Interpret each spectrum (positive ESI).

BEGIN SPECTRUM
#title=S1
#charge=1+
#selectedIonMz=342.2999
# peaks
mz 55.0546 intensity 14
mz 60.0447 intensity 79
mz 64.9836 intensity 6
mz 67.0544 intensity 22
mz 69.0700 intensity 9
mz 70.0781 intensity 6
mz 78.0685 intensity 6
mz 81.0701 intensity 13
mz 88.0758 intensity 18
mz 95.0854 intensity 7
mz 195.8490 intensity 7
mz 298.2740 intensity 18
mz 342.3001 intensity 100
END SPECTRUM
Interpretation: Ion formula probably C20H40NO3+. Confidence 0.81. Eluted at 4.0 min. Energy setting: 53.
Peak assignments: m/z 342.3001 precursor; m/z 298.2740 C18H36NO2+ (C2H4O lost); m/z 95.0854 C7H11+; m/z 88.0758 C4H10NO+; m/z 81.0701 C6H9+; m/z 69.0700 C5H9+; m/z 67.0544 C5H7+; m/z 60.0447 C2H6NO+; m/z 55.0546 C4H7+

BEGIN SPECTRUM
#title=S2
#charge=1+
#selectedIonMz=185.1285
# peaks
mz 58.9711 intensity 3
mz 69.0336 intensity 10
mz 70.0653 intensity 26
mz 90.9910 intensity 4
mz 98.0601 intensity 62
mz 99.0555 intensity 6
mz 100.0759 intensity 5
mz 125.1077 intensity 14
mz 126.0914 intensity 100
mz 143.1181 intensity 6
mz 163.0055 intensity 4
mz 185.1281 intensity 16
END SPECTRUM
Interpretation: Composition C9H17N2O2+; not identified further. Class: Pyrrolidines. Confidence 1.00. Eluted at 2.1 min. Energy setting: 53.
Peak assignments: m/z 185.1281 precursor; m/z 143.1181 C7H15N2O+ (C2H2O lost); m/z 126.0914 C7H12NO+ (C2H5NO lost); m/z 125.1077 C7H13N2+ (C2H4O2 lost); m/z 100.0759 C5H10NO+ (C4H7NO lost); m/z 99.0555 C4H7N2O+ (C5H10O lost); m/z 98.0601 C5H8NO+ (C4H9NO lost); m/z 70.0653 C4H8N+ (C5H9NO2 lost); m/z 69.0336 C4H5O+ (C5H12N2O lost)

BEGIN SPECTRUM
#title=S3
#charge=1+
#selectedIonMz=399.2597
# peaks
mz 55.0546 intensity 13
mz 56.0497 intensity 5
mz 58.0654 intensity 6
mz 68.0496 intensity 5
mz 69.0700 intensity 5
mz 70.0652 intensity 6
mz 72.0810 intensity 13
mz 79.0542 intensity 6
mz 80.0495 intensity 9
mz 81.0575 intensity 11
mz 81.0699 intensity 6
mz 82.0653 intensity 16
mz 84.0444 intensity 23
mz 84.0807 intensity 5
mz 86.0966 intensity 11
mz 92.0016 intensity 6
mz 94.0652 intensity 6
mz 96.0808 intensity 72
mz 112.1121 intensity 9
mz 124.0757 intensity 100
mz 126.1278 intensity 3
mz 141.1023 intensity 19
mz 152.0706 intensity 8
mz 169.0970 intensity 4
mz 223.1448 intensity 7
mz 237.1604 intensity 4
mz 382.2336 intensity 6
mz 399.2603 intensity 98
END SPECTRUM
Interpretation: C19H35N4O5+ fits the precursor and fragments; [M+H]+ of C19H34N4O5. Structure not assigned. Eluted at 2.4 min. Energy setting: 53.
Peak assignments: m/z 399.2603 precursor; m/z 382.2336 C19H32N3O5+ (NH3 lost); m/z 223.1448 C12H19N2O2+ (C7H16N2O3 lost); m/z 169.0970 C8H13N2O2+; m/z 152.0706 C8H10NO2+; m/z 141.1023 C7H13N2O+; m/z 124.0757 C7H10NO+; m/z 112.1121 C7H14N+; m/z 96.0808 C6H10N+; m/z 94.0652 C6H8N+; m/z 86.0966 C5H12N+; m/z 84.0807 C5H10N+; m/z 84.0444 C4H6NO+; m/z 82.0653 C5H8N+; m/z 81.0699 C6H9+; m/z 80.0495 C5H6N+; m/z 79.0542 C6H7+; m/z 72.0810 C4H10N+; m/z 70.0652 C4H8N+; m/z 69.0700 C5H9+; m/z 68.0496 C4H6N+; m/z 58.0654 C3H8N+; m/z 56.0497 C3H6N+; m/z 55.0546 C4H7+

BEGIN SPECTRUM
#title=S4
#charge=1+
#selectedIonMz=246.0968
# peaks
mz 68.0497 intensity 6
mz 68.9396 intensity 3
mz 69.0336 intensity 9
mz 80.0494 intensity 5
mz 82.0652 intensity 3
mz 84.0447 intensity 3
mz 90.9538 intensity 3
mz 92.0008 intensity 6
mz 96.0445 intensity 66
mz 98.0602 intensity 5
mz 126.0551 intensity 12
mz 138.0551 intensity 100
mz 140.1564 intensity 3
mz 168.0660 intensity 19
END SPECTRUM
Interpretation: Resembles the [M+H-H2O]+ spectrum of N-Acetyl-D-Mannosamine (CC(=O)NC(C=O)C(O)C(O)C(O)CO, m/z 204.0866); the precursor differs by +C2H2O. That gives C10H16NO6+. Treat the relationship as a lead only. Eluted at 2.3 min. Energy setting: 53.
Peak assignments: m/z 168.0660 C8H10NO3+ (C2H6O3 lost); m/z 138.0551 C7H8NO2+ (C3H8O4 lost); m/z 126.0551 C6H8NO2+ (C4H8O4 lost); m/z 98.0602 C5H8NO+ (C5H8O5 lost); m/z 96.0445 C5H6NO+ (C5H10O5 lost); m/z 84.0447 C4H6NO+ (C6H10O5 lost); m/z 82.0652 C5H8N+ (C5H8O6 lost); m/z 80.0494 C5H6N+ (C5H10O6 lost); m/z 69.0336 C4H5O+ (C6H11NO5 lost); m/z 68.0497 C4H6N+ (C6H10O6 lost)

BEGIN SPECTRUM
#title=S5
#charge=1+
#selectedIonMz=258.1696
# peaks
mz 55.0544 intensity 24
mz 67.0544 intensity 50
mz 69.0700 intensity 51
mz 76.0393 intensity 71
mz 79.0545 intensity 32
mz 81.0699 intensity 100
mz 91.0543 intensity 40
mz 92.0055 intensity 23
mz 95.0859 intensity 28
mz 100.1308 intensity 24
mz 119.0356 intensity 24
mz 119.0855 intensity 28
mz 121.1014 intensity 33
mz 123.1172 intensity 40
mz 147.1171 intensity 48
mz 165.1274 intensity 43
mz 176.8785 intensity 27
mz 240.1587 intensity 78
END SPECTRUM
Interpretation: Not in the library, but it fragments like 3-hydroxyundecanoyl glycine (CCCCCCCCC(O)CC(=O)NCC(=O)O) offset by -2.0157 = -H2. That gives C13H23NO4 ([M+H]+). The formula is firmer than the structure. Eluted at 1.5 min. Energy setting: 53.
Peak assignments: m/z 240.1587 C13H22NO3+ (H2O lost); m/z 165.1274 C11H17O+ (C2H7NO3 lost); m/z 147.1171 C11H15+ (C2H9NO4 lost); m/z 123.1172 C9H15+ (C4H9NO4 lost); m/z 121.1014 C9H13+ (C4H11NO4 lost); m/z 119.0855 C9H11+ (C4H13NO4 lost); m/z 95.0859 C7H11+ (C6H13NO4 lost); m/z 91.0543 C7H7+ (C6H17NO4 lost); m/z 81.0699 C6H9+ (C7H15NO4 lost); m/z 79.0545 C6H7+ (C7H17NO4 lost); m/z 76.0393 C2H6NO2+ (C11H18O2 lost); m/z 69.0700 C5H9+ (C8H15NO4 lost); m/z 67.0544 C5H7+ (C8H17NO4 lost); m/z 55.0544 C4H7+

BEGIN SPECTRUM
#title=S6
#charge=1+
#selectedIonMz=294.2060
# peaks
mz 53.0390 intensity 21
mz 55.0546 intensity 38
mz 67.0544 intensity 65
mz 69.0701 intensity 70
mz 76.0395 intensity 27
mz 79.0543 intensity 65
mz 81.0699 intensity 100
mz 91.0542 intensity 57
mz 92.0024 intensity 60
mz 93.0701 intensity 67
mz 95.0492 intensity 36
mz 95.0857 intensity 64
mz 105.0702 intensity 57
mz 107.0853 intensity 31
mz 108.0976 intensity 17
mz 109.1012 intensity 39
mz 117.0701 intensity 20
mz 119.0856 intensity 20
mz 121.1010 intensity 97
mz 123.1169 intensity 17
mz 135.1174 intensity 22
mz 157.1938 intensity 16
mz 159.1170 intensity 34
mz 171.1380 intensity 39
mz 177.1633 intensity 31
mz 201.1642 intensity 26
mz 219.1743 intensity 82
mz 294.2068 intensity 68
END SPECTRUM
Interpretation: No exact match. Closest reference: FA 18:3 amide of glycine ([M+H]+ 336.2533), shifted by -42.0470 (-C3H6). Ion C17H28NO3+, neutral C17H27NO3. Treat the relationship as a lead only. Eluted at 2.8 min. Energy setting: 53.
Peak assignments: m/z 294.2068 precursor; m/z 219.1743 C15H23O+ (C2H5NO2 lost); m/z 201.1642 C15H21+ (C2H7NO3 lost); m/z 177.1633 C13H21+ (C4H7NO3 lost); m/z 159.1170 C12H15+ (C5H13NO3 lost); m/z 135.1174 C10H15+ (C7H13NO3 lost); m/z 123.1169 C9H15+ (C8H13NO3 lost); m/z 121.1010 C9H13+ (C8H15NO3 lost); m/z 119.0856 C9H11+ (C8H17NO3 lost); m/z 117.0701 C9H9+ (C8H19NO3 lost); m/z 109.1012 C8H13+ (C9H15NO3 lost); m/z 107.0853 C8H11+ (C9H17NO3 lost); m/z 105.0702 C8H9+ (C9H19NO3 lost); m/z 95.0857 C7H11+ (C10H17NO3 lost); m/z 95.0492 C6H7O+ (C11H21NO2 lost); m/z 93.0701 C7H9+; m/z 91.0542 C7H7+; m/z 81.0699 C6H9+; m/z 79.0543 C6H7+; m/z 76.0395 C2H6NO2+; m/z 69.0701 C5H9+; m/z 67.0544 C5H7+; m/z 55.0546 C4H7+; m/z 53.0390 C4H5+

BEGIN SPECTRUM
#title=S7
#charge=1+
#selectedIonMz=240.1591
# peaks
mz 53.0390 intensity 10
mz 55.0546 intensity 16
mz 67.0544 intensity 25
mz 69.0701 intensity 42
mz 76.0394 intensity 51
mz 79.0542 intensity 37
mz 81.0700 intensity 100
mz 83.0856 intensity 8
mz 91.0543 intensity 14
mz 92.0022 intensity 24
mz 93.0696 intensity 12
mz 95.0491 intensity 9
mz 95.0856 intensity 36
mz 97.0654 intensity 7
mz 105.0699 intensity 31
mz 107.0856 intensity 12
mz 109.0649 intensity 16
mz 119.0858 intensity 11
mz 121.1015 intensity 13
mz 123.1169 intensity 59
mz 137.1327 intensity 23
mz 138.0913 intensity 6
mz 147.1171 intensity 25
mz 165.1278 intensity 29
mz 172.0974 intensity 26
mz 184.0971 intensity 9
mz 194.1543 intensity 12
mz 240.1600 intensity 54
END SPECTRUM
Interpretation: Composition C13H22NO3+; not identified further. Class: Carboxylic acids and derivatives. Confidence 0.99. Eluted at 1.4 min. Energy setting: 53.
Peak assignments: m/z 240.1600 precursor; m/z 194.1543 C12H20NO+ (CH2O2 lost); m/z 184.0971 C9H14NO3+ (C4H8 lost); m/z 172.0974 C8H14NO3+ (C5H8 lost); m/z 165.1278 C11H17O+ (C2H5NO2 lost); m/z 147.1171 C11H15+ (C2H7NO3 lost); m/z 138.0913 C8H12NO+ (C5H10O2 lost); m/z 137.1327 C10H17+ (C3H5NO3 lost); m/z 123.1169 C9H15+ (C4H7NO3 lost); m/z 121.1015 C9H13+ (C4H9NO3 lost); m/z 119.0858 C9H11+ (C4H11NO3 lost); m/z 109.0649 C7H9O+ (C6H13NO2 lost); m/z 107.0856 C8H11+ (C5H11NO3 lost); m/z 105.0699 C8H9+ (C5H13NO3 lost); m/z 97.0654 C6H9O+ (C7H13NO2 lost); m/z 95.0856 C7H11+ (C6H11NO3 lost); m/z 95.0491 C6H7O+ (C7H15NO2 lost); m/z 93.0696 C7H9+ (C6H13NO3 lost); m/z 91.0543 C7H7+ (C6H15NO3 lost); m/z 83.0856 C6H11+ (C7H11NO3 lost); m/z 81.0700 C6H9+ (C7H13NO3 lost); m/z 79.0542 C6H7+ (C7H15NO3 lost); m/z 76.0394 C2H6NO2+ (C11H16O lost); m/z 69.0701 C5H9+ (C8H13NO3 lost); m/z 67.0544 C5H7+ (C8H15NO3 lost); m/z 55.0546 C4H7+ (C9H15NO3 lost); m/z 53.0390 C4H5+ (C9H17NO3 lost)

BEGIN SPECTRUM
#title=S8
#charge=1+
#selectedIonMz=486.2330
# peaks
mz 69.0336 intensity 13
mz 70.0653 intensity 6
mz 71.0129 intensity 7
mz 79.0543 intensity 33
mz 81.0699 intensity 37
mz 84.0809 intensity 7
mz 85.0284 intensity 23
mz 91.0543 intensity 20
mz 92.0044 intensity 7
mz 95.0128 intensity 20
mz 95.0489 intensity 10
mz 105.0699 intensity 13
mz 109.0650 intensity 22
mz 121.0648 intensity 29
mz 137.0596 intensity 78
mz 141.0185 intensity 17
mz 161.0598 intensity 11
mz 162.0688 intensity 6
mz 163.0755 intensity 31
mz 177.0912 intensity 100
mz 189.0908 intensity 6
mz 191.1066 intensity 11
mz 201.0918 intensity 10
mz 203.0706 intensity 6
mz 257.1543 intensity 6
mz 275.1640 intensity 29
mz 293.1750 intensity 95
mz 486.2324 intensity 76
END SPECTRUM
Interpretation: Composition C23H36NO10+; not identified further. Confidence 0.96. Eluted at 3.5 min. Energy setting: 53.
Peak assignments: m/z 486.2324 precursor; m/z 293.1750 C17H25O4+ (C6H11NO6 lost); m/z 275.1640 C17H23O3+; m/z 257.1543 C17H21O2+; m/z 203.0706 C12H11O3+; m/z 201.0918 C13H13O2+; m/z 191.1066 C12H15O2+; m/z 189.0908 C12H13O2+; m/z 177.0912 C11H13O2+; m/z 163.0755 C10H11O2+; m/z 161.0598 C10H9O2+; m/z 141.0185 C6H5O4+; m/z 137.0596 C8H9O2+; m/z 121.0648 C8H9O+; m/z 109.0650 C7H9O+; m/z 105.0699 C8H9+; m/z 95.0489 C6H7O+; m/z 95.0128 C5H3O2+; m/z 91.0543 C7H7+; m/z 85.0284 C4H5O2+; m/z 81.0699 C6H9+; m/z 79.0543 C6H7+; m/z 71.0129 C3H3O2+; m/z 69.0336 C4H5O+

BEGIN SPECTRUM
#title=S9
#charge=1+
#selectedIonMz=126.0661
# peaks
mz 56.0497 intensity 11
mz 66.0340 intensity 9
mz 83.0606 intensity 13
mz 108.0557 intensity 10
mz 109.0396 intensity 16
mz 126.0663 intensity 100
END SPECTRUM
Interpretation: Composition C5H8N3O+; not identified further. Class: Diazines. Confidence 1.00. Eluted at 3.6 min. Energy setting: 53.
Peak assignments: m/z 126.0663 precursor; m/z 109.0396 C5H5N2O+ (NH3 lost); m/z 108.0557 C5H6N3+ (H2O lost); m/z 83.0606 C4H7N2+ (HNCO lost); m/z 66.0340 C4H4N+ (CH4N2O lost); m/z 56.0497 C3H6N+ (C2H2N2O lost)

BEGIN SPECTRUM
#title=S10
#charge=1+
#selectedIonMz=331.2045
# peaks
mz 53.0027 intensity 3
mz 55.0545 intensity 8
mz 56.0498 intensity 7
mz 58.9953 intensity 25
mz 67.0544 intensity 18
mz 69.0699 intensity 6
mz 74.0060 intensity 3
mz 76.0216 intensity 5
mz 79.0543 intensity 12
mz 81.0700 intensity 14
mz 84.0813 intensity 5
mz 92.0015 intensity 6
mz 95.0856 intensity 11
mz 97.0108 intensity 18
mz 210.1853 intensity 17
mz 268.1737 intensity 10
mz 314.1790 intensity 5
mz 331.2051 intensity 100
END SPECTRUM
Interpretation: C16H31N2O3S+; most likely C16H30N2O3S as [M+H]+. No structure assigned. Confidence 0.79. Eluted at 2.8 min. Energy setting: 53.
Peak assignments: m/z 331.2051 precursor; m/z 314.1790 C16H28NO3S+ (NH3 lost); m/z 268.1737 C15H26NOS+ (CH5NO2 lost); m/z 210.1853 C13H24NO+ (C3H7NO2S lost); m/z 97.0108 C5H5S+; m/z 95.0856 C7H11+; m/z 92.0015 C4N2O+•; m/z 84.0813 C5H10N+; m/z 81.0700 C6H9+; m/z 79.0543 C6H7+; m/z 76.0216 C2H6NS+; m/z 74.0060 C2H4NS+; m/z 69.0699 C5H9+; m/z 67.0544 C5H7+; m/z 58.9953 C2H3S+; m/z 56.0498 C3H6N+; m/z 55.0545 C4H7+; m/z 53.0027 C3HO+

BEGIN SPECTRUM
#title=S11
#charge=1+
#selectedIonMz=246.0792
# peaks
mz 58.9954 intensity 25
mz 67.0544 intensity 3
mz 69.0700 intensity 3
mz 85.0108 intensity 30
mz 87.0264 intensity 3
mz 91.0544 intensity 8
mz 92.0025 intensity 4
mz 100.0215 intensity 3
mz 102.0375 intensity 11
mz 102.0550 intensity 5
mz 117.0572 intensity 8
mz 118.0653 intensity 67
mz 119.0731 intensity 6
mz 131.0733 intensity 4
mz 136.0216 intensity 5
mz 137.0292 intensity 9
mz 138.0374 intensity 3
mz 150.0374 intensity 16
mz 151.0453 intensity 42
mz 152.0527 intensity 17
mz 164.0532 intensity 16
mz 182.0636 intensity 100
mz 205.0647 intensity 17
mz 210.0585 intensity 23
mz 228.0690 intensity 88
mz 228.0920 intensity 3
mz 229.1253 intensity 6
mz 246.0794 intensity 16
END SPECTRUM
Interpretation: Ion formula probably C10H16NO4S+. Confidence 0.68. Eluted at 1.7 min. Energy setting: 53.
Peak assignments: m/z 246.0794 precursor; m/z 228.0690 C10H14NO3S+ (H2O lost); m/z 210.0585 C10H12NO2S+ (2 H2O lost); m/z 182.0636 C9H12NOS+ (CH2O2 + H2O lost); m/z 164.0532 C9H10NS+ (CH6O4 lost); m/z 152.0527 C8H10NS+ (C2H6O4 lost); m/z 151.0453 C8H9NS+•; m/z 150.0374 C8H8NS+ (C2H8O4 lost); m/z 136.0216 C7H6NS+ (C3H10O4 lost); m/z 118.0653 C8H8N+ (C2H8O4S lost); m/z 102.0550 C4H8NO2+ (C6H8O2S lost); m/z 102.0375 C4H8NS+ (C6H8O4 lost); m/z 91.0544 C7H7+ (C3H9NO4S lost); m/z 85.0108 C4H5S+ (C6H11NO4 lost); m/z 58.9954 C2H3S+ (C8H13NO4 lost)

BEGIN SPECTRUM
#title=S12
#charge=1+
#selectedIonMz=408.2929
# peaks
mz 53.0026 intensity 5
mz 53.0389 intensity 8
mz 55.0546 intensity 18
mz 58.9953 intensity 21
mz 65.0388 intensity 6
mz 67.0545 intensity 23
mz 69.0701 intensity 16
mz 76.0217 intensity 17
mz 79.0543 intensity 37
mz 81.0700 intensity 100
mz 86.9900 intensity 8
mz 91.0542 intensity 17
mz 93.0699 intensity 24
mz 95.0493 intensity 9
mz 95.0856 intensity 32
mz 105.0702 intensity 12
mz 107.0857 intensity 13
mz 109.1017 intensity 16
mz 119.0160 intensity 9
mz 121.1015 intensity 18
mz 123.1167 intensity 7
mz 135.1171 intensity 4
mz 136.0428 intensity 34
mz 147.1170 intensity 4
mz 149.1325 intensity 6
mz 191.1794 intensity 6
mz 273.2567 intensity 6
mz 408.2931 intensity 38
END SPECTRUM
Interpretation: C24H42NO2S+; most likely C24H41NO2S as [M+H]+. No structure assigned. Class: Prenol lipids. Confidence 0.90. Eluted at 2.1 min. Energy setting: 53.
Peak assignments: m/z 408.2931 precursor; m/z 191.1794 C14H23+; m/z 149.1325 C11H17+; m/z 136.0428 C4H10NO2S+; m/z 123.1167 C9H15+; m/z 121.1015 C9H13+; m/z 119.0160 C4H7O2S+; m/z 109.1017 C8H13+; m/z 107.0857 C8H11+; m/z 105.0702 C8H9+; m/z 95.0856 C7H11+; m/z 95.0493 C6H7O+; m/z 93.0699 C7H9+; m/z 91.0542 C7H7+; m/z 86.9900 C3H3OS+; m/z 81.0700 C6H9+; m/z 79.0543 C6H7+; m/z 76.0217 C2H6NS+; m/z 69.0701 C5H9+; m/z 67.0545 C5H7+; m/z 65.0388 C5H5+; m/z 58.9953 C2H3S+; m/z 55.0546 C4H7+; m/z 53.0389 C4H5+; m/z 53.0026 C3HO+
Structure candidates for C24H41NO2S [M+H]+, most likely first: COC(=O)C(N)CSCC=C(C)CCC=C(C)CCC=C(C)CCC=C(C)C 0.35; COC(=O)C(CS)NCC=C(C)CCC=C(C)CCC=C(C)CCC=C(C)C 0.04; COC(=O)C(N)CSC(C=C(C)CCC=C(C)C)CC=C(C)CCC=C(C)C 0.03; not listed 0.58

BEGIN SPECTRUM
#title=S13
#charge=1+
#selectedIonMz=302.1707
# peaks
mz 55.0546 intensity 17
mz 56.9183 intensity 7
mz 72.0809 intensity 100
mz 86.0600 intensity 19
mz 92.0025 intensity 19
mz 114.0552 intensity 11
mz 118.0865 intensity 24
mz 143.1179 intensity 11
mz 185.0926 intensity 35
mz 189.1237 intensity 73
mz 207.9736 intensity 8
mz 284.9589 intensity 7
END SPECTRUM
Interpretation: C13H24N3O5+; most likely C13H23N3O5 as [M+H]+. No structure assigned. Confidence 0.96. Eluted at 1.7 min. Energy setting: 53.
Peak assignments: m/z 189.1237 C8H17N2O3+ (C5H7NO2 lost); m/z 185.0926 C8H13N2O3+ (C5H11NO2 lost); m/z 143.1179 C7H15N2O+ (C6H9NO4 lost); m/z 118.0865 C5H12NO2+ (C8H12N2O3 lost); m/z 114.0552 C5H8NO2+ (C8H16N2O3 lost); m/z 86.0600 C4H8NO+; m/z 72.0809 C4H10N+; m/z 55.0546 C4H7+
Structure candidates for C13H23N3O5 [M+H]+, most likely first: CC(=O)NC(C)C(=O)NC(C)C(=O)NC(C(=O)O)C(C)C (in silico) 0.14; not listed 0.86

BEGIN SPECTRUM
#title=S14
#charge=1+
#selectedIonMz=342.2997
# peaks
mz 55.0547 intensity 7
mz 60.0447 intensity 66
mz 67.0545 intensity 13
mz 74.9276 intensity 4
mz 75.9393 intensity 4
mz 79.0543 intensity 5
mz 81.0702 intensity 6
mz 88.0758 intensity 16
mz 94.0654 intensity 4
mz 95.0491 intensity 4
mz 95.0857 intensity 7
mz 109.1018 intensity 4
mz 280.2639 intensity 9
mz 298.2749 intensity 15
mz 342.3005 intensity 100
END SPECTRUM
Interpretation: Ion formula probably C20H40NO3+. Confidence 0.81. Eluted at 4.4 min. Energy setting: 53.
Peak assignments: m/z 342.3005 precursor; m/z 298.2749 C18H36NO2+ (C2H4O lost); m/z 280.2639 C18H34NO+ (C2H6O2 lost); m/z 109.1018 C8H13+; m/z 95.0857 C7H11+; m/z 95.0491 C6H7O+; m/z 94.0654 C6H8N+; m/z 88.0758 C4H10NO+; m/z 81.0702 C6H9+; m/z 79.0543 C6H7+; m/z 67.0545 C5H7+; m/z 60.0447 C2H6NO+; m/z 55.0547 C4H7+

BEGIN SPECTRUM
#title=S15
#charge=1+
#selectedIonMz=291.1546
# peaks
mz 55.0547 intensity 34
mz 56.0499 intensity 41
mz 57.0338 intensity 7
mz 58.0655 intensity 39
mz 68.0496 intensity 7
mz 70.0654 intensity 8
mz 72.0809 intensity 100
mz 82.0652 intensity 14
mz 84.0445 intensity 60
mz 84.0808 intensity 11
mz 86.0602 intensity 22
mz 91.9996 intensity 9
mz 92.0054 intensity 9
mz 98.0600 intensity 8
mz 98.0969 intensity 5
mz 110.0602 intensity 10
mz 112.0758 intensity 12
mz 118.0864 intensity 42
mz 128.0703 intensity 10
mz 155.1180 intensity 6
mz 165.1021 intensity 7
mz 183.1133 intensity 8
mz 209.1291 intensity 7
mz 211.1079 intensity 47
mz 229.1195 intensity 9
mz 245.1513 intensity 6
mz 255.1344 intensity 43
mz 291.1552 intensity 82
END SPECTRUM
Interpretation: Ion formula probably C12H23N2O6+. Confidence 0.54. Eluted at 1.9 min. Energy setting: 53.
Peak assignments: m/z 291.1552 precursor; m/z 255.1344 C12H19N2O4+ (2 H2O lost); m/z 229.1195 C10H17N2O4+ (C2H6O2 lost); m/z 211.1079 C10H15N2O3+ (C2H8O3 lost); m/z 209.1291 C11H17N2O2+ (CH6O4 lost); m/z 183.1133 C9H15N2O2+ (C3H8O4 lost); m/z 165.1021 C9H13N2O+ (C3H10O5 lost); m/z 155.1180 C8H15N2O+ (C4H8O5 lost); m/z 128.0703 C6H10NO2+ (C6H13NO4 lost); m/z 118.0864 C5H12NO2+ (C7H11NO4 lost); m/z 112.0758 C6H10NO+ (C6H13NO5 lost); m/z 110.0602 C6H8NO+ (C6H15NO5 lost); m/z 98.0969 C6H12N+ (C6H11NO6 lost); m/z 98.0600 C5H8NO+ (C7H15NO5 lost); m/z 86.0602 C4H8NO+; m/z 84.0808 C5H10N+; m/z 84.0445 C4H6NO+; m/z 82.0652 C5H8N+; m/z 72.0809 C4H10N+; m/z 70.0654 C4H8N+; m/z 68.0496 C4H6N+; m/z 58.0655 C3H8N+; m/z 57.0338 C3H5O+; m/z 56.0499 C3H6N+; m/z 55.0547 C4H7+

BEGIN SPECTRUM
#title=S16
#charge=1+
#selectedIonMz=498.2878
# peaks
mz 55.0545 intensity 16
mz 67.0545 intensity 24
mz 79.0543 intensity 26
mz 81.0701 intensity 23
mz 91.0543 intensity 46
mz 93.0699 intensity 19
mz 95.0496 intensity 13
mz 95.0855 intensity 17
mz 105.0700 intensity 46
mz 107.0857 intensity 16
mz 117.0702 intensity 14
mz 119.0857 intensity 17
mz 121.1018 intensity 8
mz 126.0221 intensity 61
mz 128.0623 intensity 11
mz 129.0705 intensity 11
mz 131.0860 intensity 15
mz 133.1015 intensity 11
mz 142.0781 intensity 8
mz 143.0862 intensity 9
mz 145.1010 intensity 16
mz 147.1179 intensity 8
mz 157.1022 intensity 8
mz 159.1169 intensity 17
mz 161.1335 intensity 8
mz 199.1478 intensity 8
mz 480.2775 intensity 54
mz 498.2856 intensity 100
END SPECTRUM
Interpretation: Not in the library, but it fragments like Tauro-Obeticholic acid (CCC1C(O)C2C3CCC(C(C)CCC(=O)NCCS(=O)(=O)O)C3(C)CCC2C2(C)CCC(O)CC12) offset by -30.0470 = -C2H6. Likely C26H43NO6S, observed as [M+H]+. The link is tentative. Eluted at 2.4 min. Energy setting: 53.
Peak assignments: m/z 498.2856 precursor; m/z 199.1478 C15H19+; m/z 161.1335 C12H17+; m/z 159.1169 C12H15+; m/z 157.1022 C12H13+; m/z 147.1179 C11H15+; m/z 145.1010 C11H13+; m/z 143.0862 C11H11+; m/z 133.1015 C10H13+; m/z 131.0860 C10H11+; m/z 129.0705 C10H9+; m/z 126.0221 C2H8NO3S+; m/z 121.1018 C9H13+; m/z 119.0857 C9H11+; m/z 117.0702 C9H9+; m/z 107.0857 C8H11+; m/z 105.0700 C8H9+; m/z 95.0855 C7H11+; m/z 93.0699 C7H9+; m/z 91.0543 C7H7+; m/z 81.0701 C6H9+; m/z 79.0543 C6H7+; m/z 67.0545 C5H7+; m/z 55.0545 C4H7+

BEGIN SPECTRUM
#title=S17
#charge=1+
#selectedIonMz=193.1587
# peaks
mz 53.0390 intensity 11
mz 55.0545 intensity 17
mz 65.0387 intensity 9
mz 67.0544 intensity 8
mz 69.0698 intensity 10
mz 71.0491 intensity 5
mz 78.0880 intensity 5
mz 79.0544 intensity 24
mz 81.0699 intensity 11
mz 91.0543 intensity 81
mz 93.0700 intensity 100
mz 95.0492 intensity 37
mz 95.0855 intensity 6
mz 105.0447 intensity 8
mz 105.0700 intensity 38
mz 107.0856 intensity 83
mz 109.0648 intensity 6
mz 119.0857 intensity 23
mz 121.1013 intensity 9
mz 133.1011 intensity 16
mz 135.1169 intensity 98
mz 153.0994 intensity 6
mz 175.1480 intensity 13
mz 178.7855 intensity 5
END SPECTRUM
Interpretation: Composition C13H21O+; not identified further. Confidence 0.99. Eluted at 1.7 min. Energy setting: 53.
Peak assignments: m/z 175.1480 C13H19+ (H2O lost); m/z 135.1169 C10H15+ (C3H6O lost); m/z 133.1011 C10H13+ (C3H8O lost); m/z 121.1013 C9H13+ (C4H8O lost); m/z 119.0857 C9H11+ (C4H10O lost); m/z 109.0648 C7H9O+ (C6H12 lost); m/z 107.0856 C8H11+ (C5H10O lost); m/z 105.0700 C8H9+ (C5H12O lost); m/z 95.0855 C7H11+ (C6H10O lost); m/z 95.0492 C6H7O+ (C7H14 lost); m/z 93.0700 C7H9+ (C6H12O lost); m/z 91.0543 C7H7+ (C6H14O lost); m/z 81.0699 C6H9+ (C7H12O lost); m/z 79.0544 C6H7+ (C7H14O lost); m/z 71.0491 C4H7O+ (C9H14 lost); m/z 69.0698 C5H9+ (C8H12O lost); m/z 67.0544 C5H7+ (C8H14O lost); m/z 65.0387 C5H5+ (C8H16O lost); m/z 55.0545 C4H7+ (C9H14O lost); m/z 53.0390 C4H5+ (C9H16O lost)

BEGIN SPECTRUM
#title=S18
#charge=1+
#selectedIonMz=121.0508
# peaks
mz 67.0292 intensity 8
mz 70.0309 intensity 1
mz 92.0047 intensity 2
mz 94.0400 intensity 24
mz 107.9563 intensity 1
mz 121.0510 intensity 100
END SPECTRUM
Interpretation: C5H5N4+; most likely C5H4N4 as [M+H]+. No structure assigned. Confidence 0.85. Eluted at 2.0 min. Energy setting: 53.
Peak assignments: m/z 121.0510 precursor; m/z 94.0400 C4H4N3+ (HCN lost); m/z 67.0292 C3H3N2+ (C2H2N2 lost)
Structure candidates for C5H4N4 [M+H]+, most likely first: Purine, c1ncc2nc[nH]c2n1 0.21; not listed 0.79

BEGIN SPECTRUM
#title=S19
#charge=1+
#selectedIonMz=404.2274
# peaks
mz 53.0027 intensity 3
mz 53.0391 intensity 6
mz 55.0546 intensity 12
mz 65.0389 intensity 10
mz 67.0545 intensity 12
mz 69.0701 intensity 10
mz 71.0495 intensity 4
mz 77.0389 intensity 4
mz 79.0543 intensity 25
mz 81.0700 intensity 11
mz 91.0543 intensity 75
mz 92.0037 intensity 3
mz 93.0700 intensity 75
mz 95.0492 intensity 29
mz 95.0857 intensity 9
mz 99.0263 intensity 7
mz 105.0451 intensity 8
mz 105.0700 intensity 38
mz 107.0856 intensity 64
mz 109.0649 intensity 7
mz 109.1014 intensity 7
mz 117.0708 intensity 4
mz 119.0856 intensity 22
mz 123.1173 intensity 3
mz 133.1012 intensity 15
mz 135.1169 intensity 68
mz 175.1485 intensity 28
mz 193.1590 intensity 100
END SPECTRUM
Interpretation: C19H34NO8+; most likely C19H30O8 as [M+NH4]+. No structure assigned. Confidence 0.94. Eluted at 1.7 min. Energy setting: 53.
Peak assignments: m/z 193.1590 C13H21O+; m/z 175.1485 C13H19+; m/z 135.1169 C10H15+; m/z 133.1012 C10H13+; m/z 119.0856 C9H11+; m/z 117.0708 C9H9+; m/z 109.1014 C8H13+; m/z 109.0649 C7H9O+; m/z 107.0856 C8H11+; m/z 105.0700 C8H9+; m/z 95.0857 C7H11+; m/z 95.0492 C6H7O+; m/z 93.0700 C7H9+; m/z 91.0543 C7H7+; m/z 81.0700 C6H9+; m/z 79.0543 C6H7+; m/z 69.0701 C5H9+; m/z 67.0545 C5H7+; m/z 65.0389 C5H5+; m/z 55.0546 C4H7+; m/z 53.0391 C4H5+

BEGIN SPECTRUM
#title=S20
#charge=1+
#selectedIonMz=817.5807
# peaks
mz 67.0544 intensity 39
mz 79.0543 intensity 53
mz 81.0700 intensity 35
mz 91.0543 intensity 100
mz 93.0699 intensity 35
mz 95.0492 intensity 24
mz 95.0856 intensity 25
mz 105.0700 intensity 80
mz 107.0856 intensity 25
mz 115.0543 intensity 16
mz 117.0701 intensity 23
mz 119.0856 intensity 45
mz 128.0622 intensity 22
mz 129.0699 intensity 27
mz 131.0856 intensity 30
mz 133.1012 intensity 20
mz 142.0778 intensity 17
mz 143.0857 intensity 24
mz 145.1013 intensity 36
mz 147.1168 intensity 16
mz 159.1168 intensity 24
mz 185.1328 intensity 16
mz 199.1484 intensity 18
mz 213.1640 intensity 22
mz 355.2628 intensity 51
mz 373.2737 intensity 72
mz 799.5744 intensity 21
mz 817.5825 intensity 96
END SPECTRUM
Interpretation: Composition C48H81O10+; not identified further. Confidence 0.95. Eluted at 1.6 min. Energy setting: 53.
Peak assignments: m/z 817.5825 precursor; m/z 799.5744 C48H79O9+ (H2O lost); m/z 373.2737 C24H37O3+; m/z 355.2628 C24H35O2+; m/z 213.1640 C16H21+; m/z 199.1484 C15H19+; m/z 185.1328 C14H17+; m/z 159.1168 C12H15+; m/z 147.1168 C11H15+; m/z 145.1013 C11H13+; m/z 143.0857 C11H11+; m/z 142.0778 C11H10+•; m/z 133.1012 C10H13+; m/z 131.0856 C10H11+; m/z 129.0699 C10H9+; m/z 128.0622 C10H8+•; m/z 119.0856 C9H11+; m/z 117.0701 C9H9+; m/z 115.0543 C9H7+; m/z 107.0856 C8H11+; m/z 105.0700 C8H9+; m/z 95.0856 C7H11+; m/z 95.0492 C6H7O+; m/z 93.0699 C7H9+; m/z 91.0543 C7H7+; m/z 81.0700 C6H9+; m/z 79.0543 C6H7+; m/z 67.0544 C5H7+

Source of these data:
Sample origin: Mus musculus
Instrument: Thermo Q Exactive Orbitrap
Preparation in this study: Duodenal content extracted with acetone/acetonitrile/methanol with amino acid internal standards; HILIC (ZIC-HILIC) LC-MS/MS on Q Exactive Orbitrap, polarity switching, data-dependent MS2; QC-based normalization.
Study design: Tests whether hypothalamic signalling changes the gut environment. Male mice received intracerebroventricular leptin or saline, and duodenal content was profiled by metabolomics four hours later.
Material: duodenum intestinal content
Treatment: vehicle (saline)
Time: 4 h after injection
This injection: treatment group: Vehicle
Project: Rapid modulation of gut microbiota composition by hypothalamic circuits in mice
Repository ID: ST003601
